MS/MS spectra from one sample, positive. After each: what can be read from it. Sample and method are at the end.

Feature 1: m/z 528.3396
WEAK (up to 10%): m/z 72.0811 [C4H10N+] 212.1482 219.1350 [C9H19N2O4+] 311.2143 423.2964 [C22H39N4O4+ (loss of C3H7NO3)] 528.3391 [C25H46N5O7+ precursor]
MEDIUM (10 to 50%): m/z 86.0965 [C5H12N+] 185.1650 [C10H21N2O+] 213.1600 [C11H21N2O2+] 310.2123 [C16H28N3O3+]
STRONG (over 50%): m/z 70.0655 [C4H8N+] 183.1493 [C10H19N2O+] 211.1443 [C11H19N2O2+]
Result: Ion C25H46N5O7+, likely [M+H]+ of C25H45N5O7; structure open. Confidence 1.00. Retention time: 3.5 min.

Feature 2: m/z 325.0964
WEAK (up to 10%): m/z 120.8631 205.0091 237.8132
MEDIUM (10 to 50%): m/z 108.0443 [C6H6NO+] 142.0613 [C5H8N3O2+ (loss of C8H9NO2S)] 170.0923 [C7H12N3O2+ (loss of C6H5NO2S)] 297.0658 [C11H13N4O4S+ (loss of C2H4)]
STRONG (over 50%): m/z 156.0115 [C6H6NO2S+ (loss of C7H11N3O2)] 325.0962 [C13H17N4O4S+ precursor]
Result: Ion C13H17N4O4S+, likely [M+H]+ of C13H16N4O4S; structure open. Confidence 0.98. Retention time: 4.1 min.
Structure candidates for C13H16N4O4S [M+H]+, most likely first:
CCOc1nc(NS(=O)(=O)c2ccc(N)cc2)cc(OC)n1 (in silico) 0.09
CCOc1cc(NS(=O)(=O)c2ccc(N)cc2)nc(OC)n1 (in silico) 0.05
CCOc1cc(OC)nc(NS(=O)(=O)c2ccc(N)cc2)n1 (in silico) 0.03
other 0.83

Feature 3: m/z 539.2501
WEAK (up to 10%): m/z 102.0550 186.0914 231.1129 [C13H15N2O2+] 249.1234 [C13H17N2O3+] 264.1422
MEDIUM (10 to 50%): m/z 120.0808 [C8H10N+]
STRONG (over 50%): m/z 70.0655 [C4H8N+] 263.1390 [C14H19N2O3+]
Result: Composition C28H35N4O7+; not identified further. Confidence 0.99. Retention time: 3.5 min.

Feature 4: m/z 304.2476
WEAK (up to 10%): m/z 55.0547 69.0703 [C5H9+] 74.0237 [C2H4NO2+] 83.0857 84.0445 95.0858 109.1012 120.0656 [C4H10NO3+ (loss of C12H24O)] 240.2337 282.3038 286.2372 [C16H32NO3+ (loss of H2O)]
MEDIUM (10 to 50%): m/z 58.0656 [C3H8N+] 74.0604 [C3H8NO+] 110.0711 258.2424 [C15H32NO2+ (loss of CH2O2)]
STRONG (over 50%): m/z 56.0500 [C3H6N+] 102.0549 [C4H8NO2+] 304.2481 [C16H34NO4+ precursor]
Result: Ion C16H34NO4+, likely [M+H]+ of C16H33NO4; structure open. Confidence 0.83. Retention time: 4.0 min.

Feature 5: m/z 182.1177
WEAK (up to 10%): m/z 91.9123 113.9634 123.0804 131.9750 140.0686 140.9520 155.9750 165.1108 177.9579
MEDIUM (10 to 50%): m/z 55.0548 [C4H7+ (loss of C6H9NO2)] 82.0654 [C5H8N+ (loss of C5H8O2)] 83.0493 [C5H7O+ (loss of C5H9NO)] 101.0599 [C5H9O2+ (loss of C5H7N)] 120.0810 [C8H10N+ (loss of C2H6O2)] 136.1120 [C9H14N+ (loss of CH2O2)] 176.9805
STRONG (over 50%): m/z 164.1071 [C10H14NO+ (loss of H2O)] 182.1177 [C10H16NO2+ precursor]
Result: Ion C10H16NO2+, likely [M+H]+ of C10H15NO2; structure open. Confidence 0.99. Retention time: 3.9 min.
Structure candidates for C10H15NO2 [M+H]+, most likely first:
Cc1cccn1CCCCC(=O)O (in silico) 0.06
5-(3-methyl-1H-pyrrol-2-yl)pentanoic acid, Cc1cc[nH]c1CCCCC(=O)O 0.05
5-(3-methylpyrrol-1-yl)pentanoic acid, Cc1ccn(CCCCC(=O)O)c1 0.05
other 0.84

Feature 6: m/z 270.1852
WEAK (up to 10%): m/z 70.9311 173.9637 218.8714
MEDIUM (10 to 50%): m/z 167.0854 [C13H11+ (loss of C5H13NO)] 247.0857
STRONG (over 50%): m/z 270.1852 [C18H24NO+ precursor]
Result: Composition C18H24NO+; not identified further. Confidence 0.94. Retention time: 3.9 min.

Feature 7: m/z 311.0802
WEAK (up to 10%): m/z 68.0498 92.0495 [C6H6N+] 127.0501 [C5H7N2O2+ (loss of C7H8N2O2S)] 154.0609 [C6H8N3O2+ (loss of C6H7NO2S)] 155.0689 157.0154 157.0807 173.0584 230.0795 236.0340
MEDIUM (10 to 50%): m/z 108.0444 [C6H6NO+] 218.0231 [C6H8N3O4S+ (loss of C6H7N)] 245.1032 [C12H13N4O2+ (loss of H2O2S)]
STRONG (over 50%): m/z 156.0114 [C6H6NO2S+ (loss of C6H9N3O2)] 156.0768 [C6H10N3O2+ (loss of C6H5NO2S)] 311.0804 [C12H15N4O4S+ precursor]
Result: [M+H]+, C12H14N4O4S, N(c1cc(OC)nc(OC)n1)S(=O)(=O)c1ccc(N)cc1, Sulfadimethoxine [level 2] The isomer Sulfadoxine (COc1ncnc(NS(=O)(=O)c2ccc(N)cc2)c1OC) fits about as well. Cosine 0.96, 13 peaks. Retention time: 3.6 min.

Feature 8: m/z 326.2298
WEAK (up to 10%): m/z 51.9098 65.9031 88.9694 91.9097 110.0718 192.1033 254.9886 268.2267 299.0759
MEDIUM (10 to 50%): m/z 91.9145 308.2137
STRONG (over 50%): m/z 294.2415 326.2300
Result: No confident match or formula. Retention time: 4.0 min.

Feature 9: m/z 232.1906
WEAK (up to 10%): m/z 57.0703 [C4H9+ (loss of C8H17NO3)] 71.0859 [C5H11+ (loss of C7H15NO3)] 84.0445 [C4H6NO+ (loss of C8H20O2)] 120.0652 [C4H10NO3+ (loss of C8H16)] 158.9278 176.9385 187.1886 204.9333
MEDIUM (10 to 50%): m/z 56.0499 [C3H6N+ (loss of C9H20O3)] 74.0241 [C2H4NO2+ (loss of C10H22O)] 74.0603 [C3H8NO+ (loss of C9H18O2)] 84.9597 232.1909 [C12H26NO3+ precursor]
STRONG (over 50%): m/z 58.0656 [C3H8N+ (loss of C9H18O3)] 102.0550 [C4H8NO2+ (loss of C8H18O)] 186.1852 [C11H24NO+ (loss of CH2O2)]
Result: Ion C12H26NO3+, likely [M+H]+ of C12H25NO3; structure open. Confidence 1.00. Retention time: 4.1 min.
Structure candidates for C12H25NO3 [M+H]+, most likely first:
2-amino-4-octoxybutanoic acid, CCCCCCCCOCCC(N)C(=O)O 0.41
other 0.59

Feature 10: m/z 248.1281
WEAK (up to 10%): m/z 56.0697 66.9180 90.9030 100.0758 [C5H10NO+ (loss of C9H8O2)] 107.0490 [C7H7O+ (loss of C7H11NO2)] 110.0600 [C6H8NO+ (loss of C8H10O2)] 134.1331 149.0598 [C9H9O2+ (loss of C5H9NO)] 184.1121 [C13H14N+ (loss of CH2O2 + H2O)] 203.1265
MEDIUM (10 to 50%): m/z 120.0809 [C8H10N+ (loss of C6H8O3)] 131.0493 [C9H7O+ (loss of C5H11NO2)] 144.0807 [C10H10N+ (loss of C4H8O3)]
STRONG (over 50%): m/z 160.1120 [C11H14N+ (loss of C3H4O3)] 202.1225 [C13H16NO+ (loss of CH2O2)] 206.1173 [C12H16NO2+ (loss of C2H2O)] 248.1277 [C14H18NO3+ precursor]
Result: Ion C14H18NO3+, likely [M+H]+ of C14H17NO3; structure open. Confidence 0.99. Retention time: 4.0 min.
Structure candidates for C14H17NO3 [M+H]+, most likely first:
2-(4-oxopent-2-en-2-ylamino)-3-phenylpropanoic acid, CC(=O)C=C(C)NC(Cc1ccccc1)C(=O)O 0.44
other 0.56

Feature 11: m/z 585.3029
WEAK (up to 10%): m/z 89.0598 181.0974 [C9H13N2O2+] 195.1131 [C10H15N2O2+] 198.1233 [C9H16N3O2+] 209.0928 [C10H13N2O3+]
MEDIUM (10 to 50%): m/z 84.0445 [C4H6NO+] 98.0602 [C5H8NO+] 101.0710 [C4H9N2O+] 115.0868 [C5H11N2O+] 120.0808 [C8H10N+] 126.0553 [C6H8NO2+] 166.0863 [C9H12NO2+] 226.1196 [C10H16N3O3+] 263.1389 [C14H19N2O3+] 305.1601 323.1719 [C15H23N4O4+] 585.3012 [C29H41N6O7+ precursor]
STRONG (over 50%): m/z 70.0654 [C4H8N+]
Result: Ion C29H41N6O7+, likely [M+H]+ of C29H40N6O7; structure open. Confidence 1.00. Retention time: 3.6 min.
Structure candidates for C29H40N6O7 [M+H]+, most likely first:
NC(=O)CCC(NC(=O)C1CCCN1C(=O)C1CCCN1)C(=O)N1CCCC1C(=O)NC(Cc1ccccc1)C(=O)O (in silico) 0.22
other 0.78

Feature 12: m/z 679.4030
WEAK (up to 10%): m/z 91.9118 219.1343 227.1750 [C12H23N2O2+] 269.1858 443.2663 456.0383 604.6959
MEDIUM (10 to 50%): m/z 70.0656 [C4H8N+] 86.0966 [C5H12N+] 173.1286 [C8H17N2O2+] 199.1806 [C11H23N2O+] 201.1235 [C9H17N2O3+] 233.1644 [C14H21N2O+] 261.1592 [C15H21N2O2+] 303.1699 [C17H23N2O3+] 348.1922 [C18H26N3O4+] 461.2759
STRONG (over 50%): m/z 120.0809 [C8H10N+]
Result: Ion C33H55N6O9+, likely [M+H]+ of C33H54N6O9; structure open. Confidence 0.99. Retention time: 3.8 min.

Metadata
Organism: Homo sapiens
Acquired on: Q Exactive
Preparation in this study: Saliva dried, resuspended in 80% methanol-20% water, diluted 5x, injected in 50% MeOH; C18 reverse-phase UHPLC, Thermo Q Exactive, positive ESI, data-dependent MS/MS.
Extract: 80% methanol
Time: 10:00 h
Material: saliva
Data set: SEED - Saliva Dataset
Keywords: saliva, human, SEED
Repository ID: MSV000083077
